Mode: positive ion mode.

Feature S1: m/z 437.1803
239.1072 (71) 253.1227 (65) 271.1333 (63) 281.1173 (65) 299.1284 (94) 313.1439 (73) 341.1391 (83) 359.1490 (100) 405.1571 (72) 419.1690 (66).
No annotation. Observed at 6.5 min.

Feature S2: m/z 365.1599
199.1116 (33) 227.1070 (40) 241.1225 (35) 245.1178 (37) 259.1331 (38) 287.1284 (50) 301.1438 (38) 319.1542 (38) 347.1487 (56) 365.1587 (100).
Composition C19H25O7+; not identified further. Confidence 1.00. Observed at 6.5 min.
Peaks: m/z 365.1587 C19H25O7+ precursor; m/z 347.1487 C19H23O6+ (loss of H2O); m/z 319.1542 C18H23O5+ (loss of CH2O2); m/z 301.1438 C18H21O4+ (loss of CH2O2 + H2O); m/z 287.1284 C17H19O4+ (loss of C2H6O3); m/z 259.1331 C16H19O3+; m/z 245.1178 C15H17O3+; m/z 241.1225 C16H17O2+; m/z 227.1070 C15H15O2+; m/z 199.1116 C14H15O+

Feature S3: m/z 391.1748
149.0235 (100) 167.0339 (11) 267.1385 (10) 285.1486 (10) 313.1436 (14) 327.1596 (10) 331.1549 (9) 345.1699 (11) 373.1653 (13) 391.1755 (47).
Composition C21H27O7+; not identified further. Confidence 1.00. Observed at 6.5 min.
Peaks: m/z 391.1755 C21H27O7+ precursor; m/z 373.1653 C21H25O6+ (loss of H2O); m/z 345.1699 C20H25O5+ (loss of CH2O2); m/z 331.1549 C19H23O5+ (loss of C2H4O2); m/z 327.1596 C20H23O4+ (loss of CH2O2 + H2O); m/z 313.1436 C19H21O4+ (loss of C2H6O3); m/z 285.1486 C18H21O3+; m/z 267.1385 C18H19O2+; m/z 167.0339 C8H7O4+; m/z 149.0235 C8H5O3+

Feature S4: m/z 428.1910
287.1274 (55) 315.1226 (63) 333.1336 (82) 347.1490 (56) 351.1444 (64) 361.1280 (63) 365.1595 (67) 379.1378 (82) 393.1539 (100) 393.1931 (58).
Ion C20H30NO9+, likely [M+NH4]+ of C20H26O9; structure open. Confidence 0.93. Observed at 6.5 min.
Peaks: m/z 393.1539 C20H25O8+ (loss of H2O + NH3); m/z 379.1378 C19H23O8+ (loss of CH7NO); m/z 365.1595 C19H25O7+ (loss of CH5NO2); m/z 361.1280 C19H21O7+ (loss of CH9NO2); m/z 351.1444 C18H23O7+ (loss of C2H7NO2); m/z 347.1490 C19H23O6+ (loss of CH7NO3); m/z 333.1336 C18H21O6+ (loss of C2H9NO3); m/z 315.1226 C18H19O5+; m/z 287.1274 C17H19O4+

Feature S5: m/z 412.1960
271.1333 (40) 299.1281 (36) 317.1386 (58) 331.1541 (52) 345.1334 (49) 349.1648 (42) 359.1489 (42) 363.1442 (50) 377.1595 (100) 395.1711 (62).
Ion C20H30NO8+, likely [M+NH4]+ of C20H26O8; structure open. Confidence 0.97. Observed at 6.6 min.
Peaks: m/z 395.1711 C20H27O8+ (loss of NH3); m/z 377.1595 C20H25O7+ (loss of H2O + NH3); m/z 363.1442 C19H23O7+ (loss of CH7NO); m/z 359.1489 C20H23O6+ (loss of 2 H2O + NH3); m/z 349.1648 C19H25O6+ (loss of CH5NO2); m/z 345.1334 C19H21O6+ (loss of CH9NO2); m/z 331.1541 C19H23O5+ (loss of CH7NO3); m/z 317.1386 C18H21O5+ (loss of C2H9NO3); m/z 299.1281 C18H19O4+; m/z 271.1333 C17H19O3+

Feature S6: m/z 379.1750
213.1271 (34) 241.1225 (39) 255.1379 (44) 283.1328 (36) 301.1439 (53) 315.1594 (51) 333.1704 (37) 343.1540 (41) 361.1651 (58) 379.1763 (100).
Composition C20H27O7+; not identified further. Confidence 1.00. Observed at 6.6 min.
Peaks: m/z 379.1763 C20H27O7+ precursor; m/z 361.1651 C20H25O6+ (loss of H2O); m/z 343.1540 C20H23O5+ (loss of 2 H2O); m/z 333.1704 C19H25O5+ (loss of CH2O2); m/z 315.1594 C19H23O4+ (loss of CH2O2 + H2O); m/z 301.1439 C18H21O4+ (loss of C2H6O3); m/z 283.1328 C18H19O3+ (loss of C2H8O4); m/z 255.1379 C17H19O2+; m/z 241.1225 C16H17O2+; m/z 213.1271 C15H17O+

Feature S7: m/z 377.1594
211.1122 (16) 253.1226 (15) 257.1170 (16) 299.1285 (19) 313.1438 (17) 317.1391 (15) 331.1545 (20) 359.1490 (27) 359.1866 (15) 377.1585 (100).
Composition C20H25O7+; not identified further. Confidence 1.00. Observed at 6.6 min.
Peaks: m/z 377.1585 C20H25O7+ precursor; m/z 359.1490 C20H23O6+ (loss of H2O); m/z 331.1545 C19H23O5+ (loss of CH2O2); m/z 317.1391 C18H21O5+ (loss of C2H4O2); m/z 313.1438 C19H21O4+ (loss of CH2O2 + H2O); m/z 299.1285 C18H19O4+ (loss of C2H6O3); m/z 257.1170 C16H17O3+; m/z 253.1226 C17H17O2+; m/z 211.1122 C15H15O+

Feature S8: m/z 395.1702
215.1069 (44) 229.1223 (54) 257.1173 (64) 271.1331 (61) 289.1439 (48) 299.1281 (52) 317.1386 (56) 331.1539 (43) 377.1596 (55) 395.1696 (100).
Composition C20H27O8+; not identified further. Confidence 1.00. Observed at 6.6 min.
Peaks: m/z 395.1696 C20H27O8+ precursor; m/z 377.1596 C20H25O7+ (loss of H2O); m/z 331.1539 C19H23O5+ (loss of CH2O2 + H2O); m/z 317.1386 C18H21O5+ (loss of C2H6O3); m/z 299.1281 C18H19O4+ (loss of C2H8O4); m/z 289.1439 C17H21O4+; m/z 271.1331 C17H19O3+; m/z 257.1173 C16H17O3+; m/z 229.1223 C15H17O2+; m/z 215.1069 C14H15O2+

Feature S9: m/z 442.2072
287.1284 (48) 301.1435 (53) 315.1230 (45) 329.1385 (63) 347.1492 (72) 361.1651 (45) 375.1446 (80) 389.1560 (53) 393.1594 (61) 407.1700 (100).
Ion C21H32NO9+, likely [M+NH4]+ of C21H28O9; structure open. Confidence 0.97. Observed at 6.6 min.
Peaks: m/z 407.1700 C21H27O8+ (loss of H2O + NH3); m/z 375.1446 C20H23O7+ (loss of CH9NO2); m/z 361.1651 C20H25O6+ (loss of CH7NO3); m/z 347.1492 C19H23O6+ (loss of C2H9NO3); m/z 329.1385 C19H21O5+; m/z 315.1230 C18H19O5+; m/z 301.1435 C18H21O4+

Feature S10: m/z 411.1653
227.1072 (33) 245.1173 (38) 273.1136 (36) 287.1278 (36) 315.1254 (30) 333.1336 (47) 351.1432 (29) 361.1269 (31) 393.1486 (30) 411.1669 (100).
Ion C20H27O9+, likely [M+H]+ of C20H26O9; structure open. Confidence 0.91. Observed at 6.6 min.
Peaks: m/z 411.1669 C20H27O9+ precursor; m/z 351.1432 C18H23O7+ (loss of C2H4O2); m/z 333.1336 C18H21O6+ (loss of C2H6O3); m/z 287.1278 C17H19O4+; m/z 245.1173 C15H17O3+; m/z 227.1072 C15H15O2+

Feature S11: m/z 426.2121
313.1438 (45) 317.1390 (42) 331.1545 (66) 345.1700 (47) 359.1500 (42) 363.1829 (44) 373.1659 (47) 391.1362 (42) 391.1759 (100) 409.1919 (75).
Ion C21H32NO8+, likely [M+NH4]+ of C21H28O8; structure open. Confidence 0.95. Observed at 6.6 min.
Peaks: m/z 391.1759 C21H27O7+ (loss of H2O + NH3); m/z 345.1700 C20H25O5+ (loss of CH7NO3); m/z 331.1545 C19H23O5+ (loss of C2H9NO3); m/z 317.1390 C18H21O5+; m/z 313.1438 C19H21O4+

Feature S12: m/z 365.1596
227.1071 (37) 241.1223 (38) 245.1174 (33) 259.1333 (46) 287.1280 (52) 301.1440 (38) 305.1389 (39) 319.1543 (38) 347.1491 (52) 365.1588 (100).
Composition C19H25O7+; not identified further. Confidence 1.00. Observed at 6.6 min.
Peaks: m/z 365.1588 C19H25O7+ precursor; m/z 347.1491 C19H23O6+ (loss of H2O); m/z 319.1543 C18H23O5+ (loss of CH2O2); m/z 305.1389 C17H21O5+ (loss of C2H4O2); m/z 301.1440 C18H21O4+ (loss of CH2O2 + H2O); m/z 287.1280 C17H19O4+ (loss of C2H6O3); m/z 259.1333 C16H19O3+; m/z 245.1174 C15H17O3+; m/z 241.1223 C16H17O2+; m/z 227.1071 C15H15O2+

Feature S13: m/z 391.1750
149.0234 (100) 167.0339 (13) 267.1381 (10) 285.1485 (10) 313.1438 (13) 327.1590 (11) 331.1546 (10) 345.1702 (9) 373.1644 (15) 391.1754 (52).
Composition C21H27O7+; not identified further. Confidence 1.00. Observed at 6.6 min.
Peaks: m/z 391.1754 C21H27O7+ precursor; m/z 373.1644 C21H25O6+ (loss of H2O); m/z 345.1702 C20H25O5+ (loss of CH2O2); m/z 331.1546 C19H23O5+ (loss of C2H4O2); m/z 327.1590 C20H23O4+ (loss of CH2O2 + H2O); m/z 313.1438 C19H21O4+ (loss of C2H6O3); m/z 285.1485 C18H21O3+; m/z 267.1381 C18H19O2+; m/z 167.0339 C8H7O4+; m/z 149.0234 C8H5O3+

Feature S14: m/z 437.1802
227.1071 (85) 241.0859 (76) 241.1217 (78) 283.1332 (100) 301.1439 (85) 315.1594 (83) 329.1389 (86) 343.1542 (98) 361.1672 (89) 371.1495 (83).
Composition C22H29O9+; not identified further. Confidence 0.93. Observed at 6.7 min.
Peaks: m/z 371.1495 C21H23O6+ (loss of CH6O3); m/z 343.1542 C20H23O5+ (loss of C2H6O4); m/z 329.1389 C19H21O5+; m/z 315.1594 C19H23O4+; m/z 301.1439 C18H21O4+; m/z 283.1332 C18H19O3+; m/z 241.1217 C16H17O2+; m/z 241.0859 C15H13O3+; m/z 227.1071 C15H15O2+

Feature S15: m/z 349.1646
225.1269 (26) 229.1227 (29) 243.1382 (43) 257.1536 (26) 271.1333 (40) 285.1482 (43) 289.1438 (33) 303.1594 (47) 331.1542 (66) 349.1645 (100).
Composition C19H25O6+; not identified further. Confidence 1.00. Observed at 6.7 min.
Peaks: m/z 349.1645 C19H25O6+ precursor; m/z 331.1542 C19H23O5+ (loss of H2O); m/z 303.1594 C18H23O4+ (loss of CH2O2); m/z 289.1438 C17H21O4+ (loss of C2H4O2); m/z 285.1482 C18H21O3+ (loss of CH2O2 + H2O); m/z 271.1333 C17H19O3+ (loss of C2H6O3); m/z 257.1536 C17H21O2+ (loss of C2H4O4); m/z 243.1382 C16H19O2+; m/z 229.1227 C15H17O2+; m/z 225.1269 C16H17O+

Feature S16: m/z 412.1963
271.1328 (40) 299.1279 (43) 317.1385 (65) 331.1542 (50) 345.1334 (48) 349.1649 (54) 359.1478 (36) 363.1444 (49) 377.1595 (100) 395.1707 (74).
Ion C20H30NO8+, likely [M+NH4]+ of C20H26O8; structure open. Confidence 0.96. Observed at 6.7 min.
Peaks: m/z 395.1707 C20H27O8+ (loss of NH3); m/z 377.1595 C20H25O7+ (loss of H2O + NH3); m/z 363.1444 C19H23O7+ (loss of CH7NO); m/z 359.1478 C20H23O6+ (loss of 2 H2O + NH3); m/z 349.1649 C19H25O6+ (loss of CH5NO2); m/z 345.1334 C19H21O6+ (loss of CH9NO2); m/z 331.1542 C19H23O5+ (loss of CH7NO3); m/z 317.1385 C18H21O5+ (loss of C2H9NO3); m/z 299.1279 C18H19O4+; m/z 271.1328 C17H19O3+

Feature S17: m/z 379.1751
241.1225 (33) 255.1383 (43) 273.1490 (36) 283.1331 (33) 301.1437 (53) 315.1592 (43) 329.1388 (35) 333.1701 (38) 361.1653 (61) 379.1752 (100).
Composition C20H27O7+; not identified further. Confidence 1.00. Observed at 6.7 min.
Peaks: m/z 379.1752 C20H27O7+ precursor; m/z 361.1653 C20H25O6+ (loss of H2O); m/z 333.1701 C19H25O5+ (loss of CH2O2); m/z 329.1388 C19H21O5+ (loss of CH6O2); m/z 315.1592 C19H23O4+ (loss of CH2O2 + H2O); m/z 301.1437 C18H21O4+ (loss of C2H6O3); m/z 283.1331 C18H19O3+ (loss of C2H8O4); m/z 273.1490 C17H21O3+; m/z 255.1383 C17H19O2+; m/z 241.1225 C16H17O2+

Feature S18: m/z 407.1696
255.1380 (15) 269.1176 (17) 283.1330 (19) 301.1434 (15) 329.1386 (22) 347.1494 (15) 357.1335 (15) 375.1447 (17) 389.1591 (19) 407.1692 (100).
Composition C21H27O8+; not identified further. Confidence 1.00. Observed at 6.7 min.
Peaks: m/z 407.1692 C21H27O8+ precursor; m/z 389.1591 C21H25O7+ (loss of H2O); m/z 375.1447 C20H23O7+ (loss of CH4O); m/z 357.1335 C20H21O6+ (loss of CH6O2); m/z 347.1494 C19H23O6+ (loss of C2H4O2); m/z 329.1386 C19H21O5+ (loss of C2H6O3); m/z 301.1434 C18H21O4+; m/z 283.1330 C18H19O3+; m/z 269.1176 C17H17O3+; m/z 255.1380 C17H19O2+

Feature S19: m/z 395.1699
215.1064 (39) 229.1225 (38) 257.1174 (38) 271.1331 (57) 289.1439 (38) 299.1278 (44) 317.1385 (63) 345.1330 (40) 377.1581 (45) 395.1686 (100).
Ion C20H27O8+, likely [M+H]+ of C20H26O8; structure open. Confidence 0.96. Observed at 6.7 min.
Peaks: m/z 395.1686 C20H27O8+ precursor; m/z 345.1330 C19H21O6+ (loss of CH6O2); m/z 317.1385 C18H21O5+ (loss of C2H6O3); m/z 299.1278 C18H19O4+ (loss of C2H8O4); m/z 289.1439 C17H21O4+; m/z 271.1331 C17H19O3+; m/z 257.1174 C16H17O3+; m/z 229.1225 C15H17O2+; m/z 215.1064 C14H15O2+

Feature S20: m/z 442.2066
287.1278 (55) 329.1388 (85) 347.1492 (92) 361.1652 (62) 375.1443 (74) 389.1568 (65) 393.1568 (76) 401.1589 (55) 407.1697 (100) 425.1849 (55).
Ion C21H32NO9+, likely [M+NH4]+ of C21H28O9; structure open. Confidence 0.97. Observed at 6.7 min.
Peaks: m/z 407.1697 C21H27O8+ (loss of H2O + NH3); m/z 375.1443 C20H23O7+ (loss of CH9NO2); m/z 361.1652 C20H25O6+ (loss of CH7NO3); m/z 347.1492 C19H23O6+ (loss of C2H9NO3); m/z 329.1388 C19H21O5+

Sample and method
Source given for the study: environmental samples
Mass spectrometer: Q Exactive
Extract: solid phase extraction (PPL), methanol
Method: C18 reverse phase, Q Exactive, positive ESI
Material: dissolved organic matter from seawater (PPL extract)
Data set: Lab ETNP 2017 and 2018
Accession: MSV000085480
